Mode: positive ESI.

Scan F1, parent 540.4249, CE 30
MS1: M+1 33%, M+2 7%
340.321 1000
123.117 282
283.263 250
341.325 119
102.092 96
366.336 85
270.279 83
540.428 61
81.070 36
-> Composition C31H58NO6+; not identified further. Retention time: 0.5 min.
Peaks:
  102.092 C5H12NO+
  123.117 C9H15+
  270.279 C17H36NO+
  283.263 C18H35O2+
  340.321 C21H42NO2+
  366.336 C23H44NO2+
  540.428 precursor

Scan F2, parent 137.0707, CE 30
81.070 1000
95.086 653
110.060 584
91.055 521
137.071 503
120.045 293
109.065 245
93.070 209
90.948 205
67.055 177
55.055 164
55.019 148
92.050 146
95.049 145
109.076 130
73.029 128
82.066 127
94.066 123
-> Composition C7H9N2O+; not identified further. Retention time: 0.8 min.
Peaks:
  55.019 C3H3O+ (C4H6N2 lost)
  55.055 C4H7+ (C3H2N2O lost)
  67.055 C5H7+ (C2H2N2O lost)
  81.070 C6H9+ (CN2O lost)
  82.066 C5H8N+ (C2HNO lost)
  92.050 C6H6N+ (CH3NO lost)
  94.066 C6H8N+ (HNCO lost)
  95.049 C6H7O+ (CH2N2 lost)
  109.076 C6H9N2+ (CO lost)
  110.060 C6H8NO+ (HCN lost)
  120.045 C7H6NO+ (NH3 lost)
  137.071 precursor

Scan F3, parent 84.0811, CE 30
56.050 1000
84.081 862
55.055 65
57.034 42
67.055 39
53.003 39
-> Composition C5H10N+; not identified further. Retention time: 0.9 min.
Possible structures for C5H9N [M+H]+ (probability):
  0.16 Pentanenitrile, CCCCC#N
  0.04 2-methyl-3-methylideneazetidine, C=C1CNC1C
  0.80 something else
Peaks:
  55.055 C4H7+ (CH3N lost)
  56.050 C3H6N+ (C2H4 lost)
  84.081 precursor

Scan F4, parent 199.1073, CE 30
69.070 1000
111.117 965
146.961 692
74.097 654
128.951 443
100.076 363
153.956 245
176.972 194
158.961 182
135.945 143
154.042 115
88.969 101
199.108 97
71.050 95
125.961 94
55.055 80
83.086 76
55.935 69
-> Composition C9H15N2O3+; not identified further. Retention time: 1.0 min.
Peaks:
  55.055 C4H7+
  69.070 C5H9+
  71.050 C4H7O+
  74.097 C4H12N+
  83.086 C6H11+
  100.076 C5H10NO+ (C4H5NO2 lost)
  111.117 C8H15+ (CN2O3 lost)
  199.108 precursor

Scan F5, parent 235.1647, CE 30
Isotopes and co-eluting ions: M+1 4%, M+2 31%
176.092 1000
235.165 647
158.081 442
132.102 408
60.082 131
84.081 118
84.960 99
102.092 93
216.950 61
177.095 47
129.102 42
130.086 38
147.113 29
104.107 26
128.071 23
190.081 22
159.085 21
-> Composition C10H23N2O4+; not identified further. Retention time: 1.2 min.
Peaks:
  60.082 C3H10N+
  84.081 C5H10N+
  102.092 C5H12NO+
  129.102 C6H13N2O+
  132.102 C6H14NO2+
  158.081 C7H12NO3+ (C3H11NO lost)
  176.092 C7H14NO4+ (C3H9N lost)
  235.165 precursor

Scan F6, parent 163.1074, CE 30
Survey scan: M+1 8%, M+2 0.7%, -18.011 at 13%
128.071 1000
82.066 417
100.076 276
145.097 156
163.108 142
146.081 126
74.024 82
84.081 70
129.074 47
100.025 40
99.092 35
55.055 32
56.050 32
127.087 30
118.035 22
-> 5-hydroxylysine, C6H14N2O3, [M+H]+, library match (level 2). SMILES NC(CCC(O)CN)C(=O)O A positional isomer or stereoisomer could give the same spectrum. Retention time: 1.3 min.
Peaks:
  55.055 C4H7+
  56.050 C3H6N+
  74.024 C2H4NO2+ (C4H11NO lost)
  82.066 C5H8N+ (CH7NO3 lost)
  84.081 C5H10N+ (CH5NO3 lost)
  99.092 C5H11N2+ (CH2O2 + H2O lost)
  100.076 C5H10NO+ (CH5NO2 lost)
  127.087 C6H11N2O+ (2 H2O lost)
  128.071 C6H10NO2+ (H2O + NH3 lost)
  145.097 C6H13N2O2+ (H2O lost)
  146.081 C6H12NO3+ (NH3 lost)
  163.108 precursor

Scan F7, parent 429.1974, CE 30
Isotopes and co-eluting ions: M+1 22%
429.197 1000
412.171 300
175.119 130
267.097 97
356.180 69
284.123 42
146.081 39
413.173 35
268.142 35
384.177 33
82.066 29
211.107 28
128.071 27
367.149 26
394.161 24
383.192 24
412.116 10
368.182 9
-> Formula only (level 4): C18H28N4O8, [M+H]+. Retention time: 1.3 min.
Peaks:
  82.066 C5H8N+
  128.071 C6H10NO2+
  146.081 C6H12NO3+
  175.119 C6H15N4O2+
  211.107 C10H15N2O3+
  267.097 C12H15N2O5+
  268.142 C13H20N2O4+•
  367.149 C17H23N2O7+ (CH6N2O lost)
  383.192 C17H27N4O6+ (CH2O2 lost)
  384.177 C17H26N3O7+ (CH3NO lost)
  394.161 C18H24N3O7+ (H2O + NH3 lost)
  412.171 C18H26N3O8+ (NH3 lost)
  429.197 precursor

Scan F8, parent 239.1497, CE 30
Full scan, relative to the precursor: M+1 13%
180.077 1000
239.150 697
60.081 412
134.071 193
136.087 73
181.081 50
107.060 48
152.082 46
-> Composition C11H19N4O2+; not identified further. Retention time: 1.3 min.
Peaks:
  60.081 C3H10N+
  107.060 C6H7N2+
  134.071 C7H8N3+
  136.087 C7H10N3+
  152.082 C7H10N3O+ (C4H9NO lost)
  180.077 C8H10N3O2+ (C3H9N lost)
  239.150 precursor

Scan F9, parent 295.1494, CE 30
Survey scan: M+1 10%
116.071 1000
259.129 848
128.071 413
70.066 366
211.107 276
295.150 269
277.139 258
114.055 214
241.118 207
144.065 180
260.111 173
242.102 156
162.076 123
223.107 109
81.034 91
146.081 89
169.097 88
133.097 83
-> Likely formula C11H22N2O7 ([M+H]+, ion C11H23N2O7+). Retention time: 1.3 min.
Possible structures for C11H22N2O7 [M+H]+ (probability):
  0.08 NC(CCCNCC(=O)C(O)C(O)C(O)CO)C(=O)O (in silico)
  0.03 NC(CCCNC(C=O)C(O)C(O)C(O)CO)C(=O)O (in silico)
  0.89 something else
Peaks:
  70.066 C4H8N+
  81.034 C5H5O+
  114.055 C5H8NO2+
  116.071 C5H10NO2+
  128.071 C6H10NO2+
  133.097 C5H13N2O2+
  144.065 C6H10NO3+
  146.081 C6H12NO3+
  162.076 C6H12NO4+
  169.097 C8H13N2O2+
  211.107 C10H15N2O3+ (CH8O4 lost)
  223.107 C11H15N2O3+ (H8O4 lost)
  241.118 C11H17N2O4+ (3 H2O lost)
  259.129 C11H19N2O5+ (2 H2O lost)
  277.139 C11H21N2O6+ (H2O lost)
  295.150 precursor

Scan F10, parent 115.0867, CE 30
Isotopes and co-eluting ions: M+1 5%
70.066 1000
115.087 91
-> Composition C5H11N2O+; not identified further. Retention time: 1.3 min.
Possible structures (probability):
  0.34 3-aminopiperidin-2-one, NC1CCCNC1=O as [M+H]+
  0.28 Ornithine, NCCCC(N)C(=O)O as [M+H-H2O]+
  0.07 prolinamide, NC(=O)C1CCCN1 as [M+H]+
  0.31 something else
Peaks:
  70.066 C4H8N+ (CH3NO lost)
  115.087 precursor

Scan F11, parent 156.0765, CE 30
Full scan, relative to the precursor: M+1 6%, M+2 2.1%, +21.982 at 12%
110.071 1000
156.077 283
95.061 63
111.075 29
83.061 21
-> Composition C6H10N3O2+; not identified further. Likely class: Carboxylic acids and derivatives. Retention time: 1.3 min.
Peaks:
  95.061 C5H7N2+ (CH3NO2 lost)
  110.071 C5H8N3+ (CH2O2 lost)
  156.077 precursor

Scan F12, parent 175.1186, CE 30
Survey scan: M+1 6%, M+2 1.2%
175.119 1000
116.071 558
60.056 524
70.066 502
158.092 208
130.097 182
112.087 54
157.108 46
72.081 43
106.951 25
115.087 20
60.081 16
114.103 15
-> [M+H]+, C6H14N4O2, N=C(N)NCCCC(N)C(=O)O, Arginine [level 2]. Retention time: 1.3 min.
Peaks:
  70.066 C4H8N+
  72.081 C4H10N+
  112.087 C5H10N3+ (CH5NO2 lost)
  114.103 C5H12N3+ (CH3NO2 lost)
  115.087 C5H11N2O+ (CH4N2O lost)
  116.071 C5H10NO2+ (CH5N3 lost)
  130.097 C5H12N3O+ (CH3NO lost)
  157.108 C6H13N4O+ (H2O lost)
  158.092 C6H12N3O2+ (NH3 lost)
  175.119 precursor

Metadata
Organism: Mus musculus
MS platform: Thermo Q Exactive Orbitrap
Study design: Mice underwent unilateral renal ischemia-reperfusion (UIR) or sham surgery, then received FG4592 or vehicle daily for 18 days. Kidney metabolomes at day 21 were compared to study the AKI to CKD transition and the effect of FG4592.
Strain: C57BL/6
Method: positive mode
Treatment: sham surgery
Material: kidney
Time: day 21 after surgery
Study: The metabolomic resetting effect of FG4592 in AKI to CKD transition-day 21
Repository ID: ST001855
